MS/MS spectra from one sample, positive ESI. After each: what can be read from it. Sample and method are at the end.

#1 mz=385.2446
strong (>30%): 86.0961 [C5H12N+] 127.0862 [C6H11N2O+] 155.0817 [C7H11N2O2+] 229.1551 [C11H21N2O3+] 268.1660 [C13H22N3O3+] 385.2434 [precursor]
medium (5-30%): 84.0808 [C5H10N+] 110.0709 [C5H8N3+] 120.0805 [C8H10N+] 129.1031 [C6H13N2O+] 156.0825 183.1491 [C10H19N2O+] 215.1402 [C10H19N2O3+] 230.1576 231.1694 [C11H23N2O3+] 240.1709 [C12H22N3O2+] 254.1493 [C12H20N3O3+] 269.1694 286.1767 [C13H24N3O4+ loss of C5H9NO] 287.1804 328.2244 [C16H30N3O4+ loss of C2H3NO] 339.2403 [C17H31N4O3+ loss of CH2O2]
Which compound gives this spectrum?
Ion C18H33N4O5+, likely [M+H]+ of C18H32N4O5; structure open. Likely class: Polypeptides. Observed at 151 s.

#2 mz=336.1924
strong (>30%): 84.0803 [C5H10N+] 86.0962 [C5H12N+] 120.0796 143.1188 [C7H15N2O+] 166.0850 171.1131 [C8H15N2O2+]
medium (5-30%): 84.0432 110.0699 112.0829 116.0698 129.1014 136.0750 [C8H10NO+] 141.1038 144.1241 159.0905 175.1195 191.1218 229.1553 [C11H21N2O3+] 231.1133 [C13H15N2O2+] 318.1826 [C17H24N3O3+ loss of H2O] 334.2099 336.1876
Identity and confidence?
Ion C17H26N3O4+, likely [M+H]+ of C17H25N3O4; structure open. Observed at 152 s.
Chance of each structure for C17H25N3O4 [M+H]+: 19% Gly-Leu-Phe, CC(C)CC(NC(=O)CN)C(=O)NC(Cc1ccccc1)C(=O)O | 5% Leu-Gly-Phe, CC(C)CC(N)C(=O)NCC(=O)NC(Cc1ccccc1)C(=O)O | 4% Val-Ala-Phe, CC(NC(=O)C(N)C(C)C)C(=O)NC(Cc1ccccc1)C(=O)O | 72% not listed

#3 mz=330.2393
strong (>30%): 86.0965 [C5H12N+] 120.0812 [C8H10N+] 171.1495 [C9H19N2O+] 173.1290 [C8H17N2O2+] 185.1653 [C10H21N2O+] 199.1444 [C10H19N2O2+] 201.1241 [C9H17N2O3+] 213.1604 [C11H21N2O2+]
medium (5-30%): 84.0804 [C5H10N+] 110.0725 128.1071 [C7H14NO+] 129.1026 [C6H13N2O+] 132.1017 [C6H14NO2+] 136.0622 144.0806 [C10H10N+] 172.1537 186.1704 200.1470 217.1568 231.1706 [C11H23N2O3+ loss of C5H9NO] 330.2383 [precursor]
weak (<5%): 156.0789
Which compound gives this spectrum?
Ion C16H32N3O4+, likely [M+H]+ of C16H31N3O4; structure open. Observed at 152 s.
Chance of each structure for C16H31N3O4 [M+H]+: 8% Leu-Val-Val, CC(C)CC(N)C(=O)NC(C(=O)NC(C(=O)O)C(C)C)C(C)C | 4% Ile-Val-Val, CCC(C)C(N)C(=O)NC(C(=O)NC(C(=O)O)C(C)C)C(C)C | 88% not listed

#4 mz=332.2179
strong (>30%): 86.0964 [C5H12N+] 173.1293 [C8H17N2O2+] 201.1233 [C9H17N2O3+]
medium (5-30%): 84.0805 [C5H10N+] 87.0999 110.0709 [C5H8N3+] 120.0806 [C8H10N+] 124.0743 128.1073 [C7H14NO+] 129.1021 [C6H13N2O+] 132.0794 132.1046 136.0602 [C4H10NO4+] 144.0794 159.0905 171.1501 [C9H19N2O+] 174.1323 185.1647 [C10H21N2O+] 199.1452 [C10H19N2O2+] 204.1251 209.1304 219.1331 [C9H19N2O4+]
Which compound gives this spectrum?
Ion C15H30N3O5+, likely [M+H]+ of C15H29N3O5; structure open. Observed at 154 s.

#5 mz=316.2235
strong (>30%): 86.0964 [C5H12N+] 157.1341 [C8H17N2O+] 185.1297 [C9H17N2O2+]
medium (5-30%): 84.0803 [C5H10N+] 87.1008 110.0714 [C5H8N3+] 120.0806 [C8H10N+] 129.1006 130.0649 [C9H8N+] 132.1021 [C6H14NO2+] 144.0806 [C10H10N+] 146.0600 [C9H8NO+] 156.0791 186.1313 188.0706 203.1402 [C9H19N2O3+] 205.0990 245.1873 [C12H25N2O3+ loss of C3H5NO]
weak (<5%): 143.0733 169.0781 170.0599 [C11H8NO+] 252.1375
What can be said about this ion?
Ion C15H30N3O4+, likely [M+H]+ of C15H29N3O4; structure open. Observed at 154 s.

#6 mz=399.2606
strong (>30%): 229.1551 [C11H21N2O3+] 286.1766 [C13H24N3O4+]
medium (5-30%): 86.0963 [C5H12N+] 110.0711 [C5H8N3+] 116.0702 [C5H10NO2+] 120.0806 [C8H10N+] 127.0867 [C6H11N2O+] 129.1030 [C6H13N2O+] 155.0816 [C7H11N2O2+] 159.0918 [C10H11N2+] 230.1575 258.1599 268.1656 [C13H22N3O3+] 287.1769 [C17H23N2O2+] 399.2614 [precursor]
weak (<5%): 130.0650 [C9H8N+] 132.0804 [C9H10N+] 156.0817 [C11H10N+]
Identity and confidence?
Ion C19H35N4O5+, likely [M+H]+ of C19H34N4O5; structure open. Likely class: Polypeptides. Observed at 156 s.

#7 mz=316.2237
strong (>30%): 86.0961 [C5H12N+] 157.1339 [C8H17N2O+] 185.1290 [C9H17N2O2+] 314.2812
medium (5-30%): 84.0804 [C5H10N+] 87.0989 120.0811 [C8H10N+] 132.1015 [C6H14NO2+] 142.1229 [C8H16NO+] 144.0801 [C10H10N+] 158.1369 159.0920 [C10H11N2+] 186.1307 188.0713 205.0982
weak (<5%): 129.1029 [C6H13N2O+] 146.0600 [C9H8NO+] 203.1364 301.1534
What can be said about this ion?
Ion C15H30N3O4+, likely [M+H]+ of C15H29N3O4; structure open. Observed at 156 s.

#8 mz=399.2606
strong (>30%): 229.1551 [C11H21N2O3+]
medium (5-30%): 86.0959 [C5H12N+] 127.0870 [C6H11N2O+] 143.1174 [C7H15N2O+] 230.1580
What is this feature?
Ion C19H35N4O5+, likely [M+H]+ of C19H34N4O5; structure open. Likely class: Polypeptides. Observed at 159 s.

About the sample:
Source: Eggerthella sinensis
Acquired on: maXis
Preparation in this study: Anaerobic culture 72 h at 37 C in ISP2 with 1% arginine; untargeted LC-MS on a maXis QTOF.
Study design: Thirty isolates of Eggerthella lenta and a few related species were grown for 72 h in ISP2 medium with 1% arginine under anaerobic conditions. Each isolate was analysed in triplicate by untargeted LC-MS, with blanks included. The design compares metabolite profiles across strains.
Medium: ISP2 with 1% arginine
Method: maXis
Setting: anaerobic, 37 C
Time: 72 h
Strain: DSM16107
Dataset: UCSF E lenta cultures of 30 isolates
Tags: culture
Repository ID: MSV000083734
